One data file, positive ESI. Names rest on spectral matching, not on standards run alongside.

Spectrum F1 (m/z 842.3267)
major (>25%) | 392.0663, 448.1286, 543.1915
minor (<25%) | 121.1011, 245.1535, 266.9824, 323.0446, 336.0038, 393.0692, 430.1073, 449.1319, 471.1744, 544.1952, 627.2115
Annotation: Not annotated. Observed at 4.8 min.

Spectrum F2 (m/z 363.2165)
major (>25%) | 95.0856 [C7H11+], 107.0856 [C8H11+], 123.0441 [C7H7O2+], 141.0547 [C7H9O3+], 145.1013 [C11H13+], 187.1482 [C14H19+ (loss of C7H12O5)], 205.1587 [C14H21O+ (loss of C7H10O4)], 223.1693 [C14H23O2+ (loss of C7H8O3)], 285.1491 [C18H21O3+ (loss of C3H10O2)], 309.1847 [C21H25O2+ (loss of 3 H2O)], 327.1954 [C21H27O3+ (loss of 2 H2O)], 345.2060 [C21H29O4+ (loss of H2O)], 363.2180 [C21H31O5+ precursor]
minor (<25%) | 303.1593 [C18H23O4+ (loss of C3H8O)]
Annotation: Composition C21H31O5+; not identified further. Observed at 4.9 min.

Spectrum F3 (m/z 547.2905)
major (>25%) | 85.0647 [C5H9O+], 283.1692 [C19H23O2+], 313.2159 [C21H29O2+], 337.2159 [C23H29O2+], 407.2576 [C27H35O3+ (loss of C3H8O6)], 425.2682 [C27H37O4+ (loss of C3H6O5)], 547.2900 [C30H43O9+ precursor]
minor (<25%) | 113.0596 [C6H9O2+], 123.0804 [C8H11O+], 311.2003 [C21H27O2+], 335.2002 [C23H27O2+], 389.2471 [C27H33O2+ (loss of C3H10O7)], 426.2718, 511.2687 [C30H39O7+ (loss of 2 H2O)]
Annotation: Best ion formula, uncertain: C30H43O9+. Observed at 4.8 min.

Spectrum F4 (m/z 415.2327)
major (>25%) | 58.0654 [C3H8N+], 171.1492 [C9H19N2O+], 312.1706 [C18H22N3O2+ (loss of C4H9NO2)], 415.2377 [C22H31N4O4+ precursor]
minor (<25%) | 132.0808 [C9H10N+], 188.0560, 189.1025 [C11H13N2O+], 199.1445 [C10H19N2O2+], 217.0974 [C12H13N2O2+ (loss of C10H18N2O2)], 238.1548 [C12H20N3O2+ (loss of C10H11NO2)], 256.1809 [C16H22N3+ (loss of C6H9NO4)], 302.1501 [C16H20N3O3+ (loss of C6H11NO)], 330.1810 [C18H24N3O3+ (loss of C4H7NO)], 358.2125 [C20H28N3O3+ (loss of C2H3NO)]
Annotation: Level 3: C22H30N4O4 | [M+H]+ | Tentoxin or isomer | C1NC(=O)C(=Cc2ccccc2)N(C)C(=O)C(CC(C)C)NC(=O)C(C)N(C)C1=O. (Organic acids and derivatives > Carboxylic acids and derivatives). Observed at 4.9 min.

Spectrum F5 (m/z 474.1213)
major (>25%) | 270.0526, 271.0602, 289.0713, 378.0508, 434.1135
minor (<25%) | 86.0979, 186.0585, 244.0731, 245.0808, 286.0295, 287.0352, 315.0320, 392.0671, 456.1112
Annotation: No confident match or formula. Observed at 5.0 min.

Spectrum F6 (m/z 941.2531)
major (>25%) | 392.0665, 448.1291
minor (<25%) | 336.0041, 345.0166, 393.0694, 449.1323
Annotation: No annotation. Observed at 5.1 min.

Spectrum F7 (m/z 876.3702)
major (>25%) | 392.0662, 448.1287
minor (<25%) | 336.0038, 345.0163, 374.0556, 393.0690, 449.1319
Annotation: Unknown. Observed at 4.8 min.

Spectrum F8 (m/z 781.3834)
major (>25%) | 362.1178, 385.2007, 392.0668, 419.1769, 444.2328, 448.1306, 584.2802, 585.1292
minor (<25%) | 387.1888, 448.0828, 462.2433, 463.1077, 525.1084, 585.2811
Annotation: No confident match or formula. Observed at 4.8 min.

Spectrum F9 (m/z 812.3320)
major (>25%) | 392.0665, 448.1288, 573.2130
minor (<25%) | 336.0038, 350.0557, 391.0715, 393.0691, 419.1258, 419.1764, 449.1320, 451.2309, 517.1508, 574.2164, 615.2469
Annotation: Unassigned. Observed at 4.9 min.

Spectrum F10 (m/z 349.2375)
major (>25%) | 81.0699 [C6H9+], 95.0492 [C6H7O+], 95.0856 [C7H11+], 107.0856 [C8H11+], 109.1013 [C8H13+], 121.1013 [C9H13+], 123.0441 [C7H7O2+], 135.1169 [C10H15+], 141.0546 [C7H9O3+], 191.1798 [C14H23+ (loss of C7H10O4)], 295.2055 [C21H27O+ (loss of 3 H2O)], 313.2160 [C21H29O2+ (loss of 2 H2O)], 331.2265 [C21H31O3+ (loss of H2O)]
minor (<25%) | 330.2140
Annotation: Composition C21H33O4+; not identified further. Likely class: Prenol lipids. Observed at 5.2 min.

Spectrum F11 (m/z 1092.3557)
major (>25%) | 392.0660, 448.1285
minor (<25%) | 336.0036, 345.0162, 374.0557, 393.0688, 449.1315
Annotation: Not annotated. Observed at 4.9 min.

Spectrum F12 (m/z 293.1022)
major (>25%) | 257.0809 [C15H13O4+ (loss of 2 H2O)], 275.0916 [C15H15O5+ (loss of H2O)]
minor (<25%) | 201.0912 [C13H13O2+ (loss of C2H4O4)], 211.0755 [C14H11O2+ (loss of CH6O4)], 213.0912 [C14H13O2+ (loss of CH4O4)], 229.0860 [C14H13O3+ (loss of CH2O2 + H2O)], 231.1016 [C14H15O3+ (loss of CH2O3)], 239.0703 [C15H11O3+ (loss of 3 H2O)], 258.0843
Annotation: Tentative: Altenuene (C15H16O6, [M+H]+), COc1cc(O)c2c(c1)C1=CC(O)C(O)CC1(C)OC2=O, or a close isomer. Observed at 5.0 min.

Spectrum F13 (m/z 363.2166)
major (>25%) | 81.0699 [C6H9+], 95.0492 [C6H7O+], 95.0856 [C7H11+], 107.0856 [C8H11+], 123.0441 [C7H7O2+], 141.0547 [C7H9O3+], 201.0911 [C13H13O2+ (loss of C8H18O3)], 205.1588 [C14H21O+ (loss of C7H10O4)], 223.1693 [C14H23O2+ (loss of C7H8O3)], 309.1850 [C21H25O2+ (loss of 3 H2O)], 327.1955 [C21H27O3+ (loss of 2 H2O)], 345.2059 [C21H29O4+ (loss of H2O)], 363.2168 [C21H31O5+ precursor]
minor (<25%) | 299.2005 [C20H27O2+ (loss of CH2O2 + H2O)]
Annotation: Composition C21H31O5+; not identified further. Likely class: Prenol lipids. Observed at 4.7 min.

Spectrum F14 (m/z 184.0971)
major (>25%) | 125.0598 [C7H9O2+ (loss of C2H5NO)], 139.0755 [C8H11O2+ (loss of CH3NO)], 141.0547 [C7H9O3+ (loss of C2H5N)], 184.0968 [C9H14NO3+ precursor]
minor (<25%) | 97.0649 [C6H9O+ (loss of C3H5NO2)], 111.0805 [C7H11O+ (loss of C2H3NO2)], 121.0649 [C8H9O+ (loss of CH5NO2)], 123.0441 [C7H7O2+ (loss of C2H7NO)], 142.0583, 142.0863 [C7H12NO2+ (loss of C2H2O)], 157.0860 [C8H13O3+ (loss of HCN)], 165.0912, 166.0858 [C9H12NO2+ (loss of H2O)], 167.0704 [C9H11O3+ (loss of NH3)]
Annotation: C9H14NO3+; most likely C9H13NO3 as [M+H]+. No structure assigned. Observed at 5.0 min.
Ranked candidates for C9H13NO3 [M+H]+: 3-Aipta, CC(=O)C1=C(O)C(C(C)C)NC1=O, p=0.15; none of these, p=0.85

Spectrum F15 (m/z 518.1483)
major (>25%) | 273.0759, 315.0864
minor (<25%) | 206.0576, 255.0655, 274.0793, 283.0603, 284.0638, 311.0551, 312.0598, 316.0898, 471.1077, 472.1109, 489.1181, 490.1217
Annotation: No confident match or formula. Observed at 5.2 min.

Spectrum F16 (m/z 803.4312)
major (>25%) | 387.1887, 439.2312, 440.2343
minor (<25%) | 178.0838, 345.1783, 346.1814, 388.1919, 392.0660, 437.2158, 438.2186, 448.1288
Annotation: No annotation. Observed at 4.7 min.

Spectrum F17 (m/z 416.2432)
major (>25%) | 58.0654 [C3H8N+], 84.0444 [C4H6NO+], 102.0550 [C4H8NO2+], 134.0964 [C9H12N+], 152.0343 [C7H6NO3+], 166.0863 [C9H12NO2+], 173.1326 [C13H17+], 188.0555 [C7H10NO5+], 210.1125 [C11H16NO3+], 229.1952 [C17H25+ (loss of C7H9NO5)], 312.1703, 370.2379 [C23H32NO3+ (loss of CH2O2)], 380.2210 [C24H30NO3+ (loss of 2 H2O)], 398.2321 [C24H32NO4+ (loss of H2O)]
Annotation: C24H34NO5+; most likely C24H33NO5 as [M+H]+. No structure assigned. Observed at 5.1 min.

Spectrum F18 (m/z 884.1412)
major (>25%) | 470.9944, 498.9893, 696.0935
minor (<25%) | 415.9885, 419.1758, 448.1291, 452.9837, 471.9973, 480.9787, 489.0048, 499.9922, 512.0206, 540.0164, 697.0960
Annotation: No confident match or formula. Observed at 5.2 min.

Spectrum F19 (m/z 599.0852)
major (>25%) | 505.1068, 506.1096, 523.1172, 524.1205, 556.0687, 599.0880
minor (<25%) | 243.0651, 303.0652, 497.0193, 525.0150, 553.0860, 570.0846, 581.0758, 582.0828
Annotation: No confident match or formula. Observed at 5.0 min.

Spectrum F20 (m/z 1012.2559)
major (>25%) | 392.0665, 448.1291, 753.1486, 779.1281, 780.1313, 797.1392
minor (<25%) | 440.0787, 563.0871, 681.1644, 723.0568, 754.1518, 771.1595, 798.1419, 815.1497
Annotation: Not annotated. Observed at 5.1 min.

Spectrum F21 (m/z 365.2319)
major (>25%) | 123.0441 [C7H7O2+], 329.2111 [C21H29O3+ (loss of 2 H2O)], 347.2215 [C21H31O4+ (loss of H2O)], 365.2325 [C21H33O5+ precursor]
minor (<25%) | 95.0856 [C7H11+], 107.0856 [C8H11+], 109.1013 [C8H13+], 121.1012 [C9H13+], 141.0547 [C7H9O3+], 147.1169 [C11H15+], 189.1639 [C14H21+ (loss of C7H12O5)], 221.1172 [C13H17O3+ (loss of C8H16O2)], 311.2005 [C21H27O2+ (loss of 3 H2O)], 347.0552
Annotation: Composition C21H33O5+; not identified further. Observed at 5.1 min.

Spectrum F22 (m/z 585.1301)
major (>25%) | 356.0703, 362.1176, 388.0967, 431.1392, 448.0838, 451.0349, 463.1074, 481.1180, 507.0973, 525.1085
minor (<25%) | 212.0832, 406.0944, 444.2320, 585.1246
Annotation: No confident match or formula. Observed at 4.8 min.

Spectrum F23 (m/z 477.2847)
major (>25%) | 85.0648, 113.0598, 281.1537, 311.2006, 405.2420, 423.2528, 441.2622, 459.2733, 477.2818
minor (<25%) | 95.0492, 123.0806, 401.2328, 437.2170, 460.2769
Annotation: Unknown. Observed at 4.8 min.

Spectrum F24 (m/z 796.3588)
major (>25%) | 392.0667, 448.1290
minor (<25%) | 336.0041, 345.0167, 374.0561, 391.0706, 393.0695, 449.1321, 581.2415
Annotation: Unknown. Observed at 5.2 min.

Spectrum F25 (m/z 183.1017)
major (>25%) | 141.0546 [C7H9O3+ (loss of C3H6)], 183.1016 [C10H15O3+ precursor]
minor (<25%) | 123.0440 [C7H7O2+ (loss of C3H8O)], 125.0597 [C7H9O2+ (loss of C3H6O)], 139.0754 [C8H11O2+ (loss of C2H4O)], 142.0581, 165.0910 [C10H13O2+ (loss of H2O)], 167.0703 [C9H11O3+ (loss of CH4)]
Annotation: Composition C10H15O3+; not identified further. Observed at 4.8 min.

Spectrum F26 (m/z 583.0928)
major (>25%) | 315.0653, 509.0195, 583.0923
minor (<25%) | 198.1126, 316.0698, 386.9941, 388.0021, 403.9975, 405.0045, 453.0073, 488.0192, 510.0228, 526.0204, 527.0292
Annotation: Unassigned. Observed at 5.0 min.

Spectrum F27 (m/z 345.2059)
major (>25%) | 107.0855 [C8H11+], 109.1012 [C8H13+], 123.0441 [C7H7O2+], 145.1012 [C11H13+], 187.1482 [C14H19+ (loss of C7H10O4)], 201.0912 [C13H13O2+ (loss of C8H16O2)], 201.1638 [C15H21+ (loss of C6H8O4)], 205.1588 [C14H21O+ (loss of C7H8O3)], 224.0005, 309.1848 [C21H25O2+ (loss of 2 H2O)], 327.1954 [C21H27O3+ (loss of H2O)], 345.2056 [C21H29O4+ precursor]
minor (<25%) | 159.1169 [C12H15+ (loss of C9H14O4)], 219.1014 [C13H15O3+ (loss of C8H14O)]
Annotation: Composition C21H29O4+; not identified further. Observed at 4.8 min.

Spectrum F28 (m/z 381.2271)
major (>25%) | 95.0855 [C7H11+], 119.0856 [C9H11+], 121.1012 [C9H13+], 133.1013 [C10H13+], 145.1012 [C11H13+], 147.1169 [C11H15+], 198.1128, 203.1432 [C14H19O+ (loss of C7H14O5)], 221.1536 [C14H21O2+ (loss of C7H12O4)], 235.1693 [C15H23O2+ (loss of C6H10O4)], 309.1848 [C21H25O2+ (loss of H8O4)], 327.1954 [C21H27O3+ (loss of 3 H2O)], 345.2054 [C21H29O4+ (loss of 2 H2O)], 363.2169 [C21H31O5+ (loss of H2O)]
Annotation: Composition C21H33O6+; not identified further. Likely class: Prenol lipids. Observed at 4.8 min.

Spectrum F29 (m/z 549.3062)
major (>25%) | 85.0648 [C5H9O+], 95.0492 [C6H7O+], 95.0856 [C7H11+], 113.0597 [C6H9O2+], 187.1482 [C14H19+], 267.1745 [C19H23O+], 295.2054 [C21H27O+], 297.2212 [C21H29O+], 391.2628 [C27H35O2+ (loss of C3H10O7)], 409.2734 [C27H37O3+ (loss of C3H8O6)], 427.2841 [C27H39O4+ (loss of C3H6O5)], 473.2534 [C27H37O7+ (loss of C3H8O2)], 531.2954 [C30H43O8+ (loss of H2O)], 549.3059 [C30H45O9+ precursor]
Annotation: Composition C30H45O9+; not identified further. Observed at 4.8 min.

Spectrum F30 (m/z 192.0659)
major (>25%) | 174.0551 [C10H8NO2+ (loss of H2O)], 192.0651 [C10H10NO3+ precursor]
minor (<25%) | 175.0587
Annotation: Composition C10H10NO3+; not identified further. Observed at 5.1 min.

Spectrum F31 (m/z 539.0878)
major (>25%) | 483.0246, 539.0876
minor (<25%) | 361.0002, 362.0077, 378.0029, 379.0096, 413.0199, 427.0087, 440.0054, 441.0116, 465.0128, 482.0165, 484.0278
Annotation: Unknown. Observed at 4.8 min.

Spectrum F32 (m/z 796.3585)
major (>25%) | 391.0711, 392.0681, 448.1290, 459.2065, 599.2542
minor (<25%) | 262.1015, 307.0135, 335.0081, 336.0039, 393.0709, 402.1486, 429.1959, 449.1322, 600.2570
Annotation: Unassigned. Observed at 4.8 min.

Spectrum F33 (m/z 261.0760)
major (>25%) | 261.0758 [C14H13O5+ precursor]
minor (<25%) | 145.0648 [C10H9O+ (loss of C4H4O4)], 177.0910 [C11H13O2+ (loss of C3O3)], 178.0946, 187.0755 [C12H11O2+ (loss of C2H2O3)], 191.0703 [C11H11O3+ (loss of C3H2O2)], 205.0860 [C12H13O3+ (loss of C2O2)], 206.0893, 215.0703 [C13H11O3+ (loss of CH2O2)], 217.0860 [C13H13O3+ (loss of CO2)], 219.0652 [C12H11O4+ (loss of C2H2O)], 233.0808 [C13H13O4+ (loss of CO)], 243.0653 [C14H11O4+ (loss of H2O)]
Annotation: C14H13O5+; most likely C14H12O5 as [M+H]+. No structure assigned. Observed at 4.8 min.
Ranked candidates for C14H12O5 [M+H]+: COc1cc(O)c2c(=O)oc3c(c2c1)C(=O)CC3C, p=0.06; 1-deoxyrubralactone, COc1cc(O)c2c(=O)oc3c(c2c1)C(C)CC3=O, p=0.06; 6-hydroxy-2,3,8-trimethyl-4-oxochromene-5,7-dicarbaldehyde, Cc1oc2c(C)c(C=O)c(O)c(C=O)c2c(=O)c1C, p=0.04; none of these, p=0.84

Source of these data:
Species: Alternaria
MS platform: Q Exactive
Preparation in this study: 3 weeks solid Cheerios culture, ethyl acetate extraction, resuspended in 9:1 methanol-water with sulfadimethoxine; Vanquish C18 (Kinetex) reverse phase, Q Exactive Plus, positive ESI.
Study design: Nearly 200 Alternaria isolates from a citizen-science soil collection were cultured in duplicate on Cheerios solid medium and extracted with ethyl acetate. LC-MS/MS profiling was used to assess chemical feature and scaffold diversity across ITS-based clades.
Extract: ethyl acetate
Time: 3 weeks
Method: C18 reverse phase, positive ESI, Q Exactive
Material: fungal culture extract
Project: Chemical and Genetic Fungal Diversity
MassIVE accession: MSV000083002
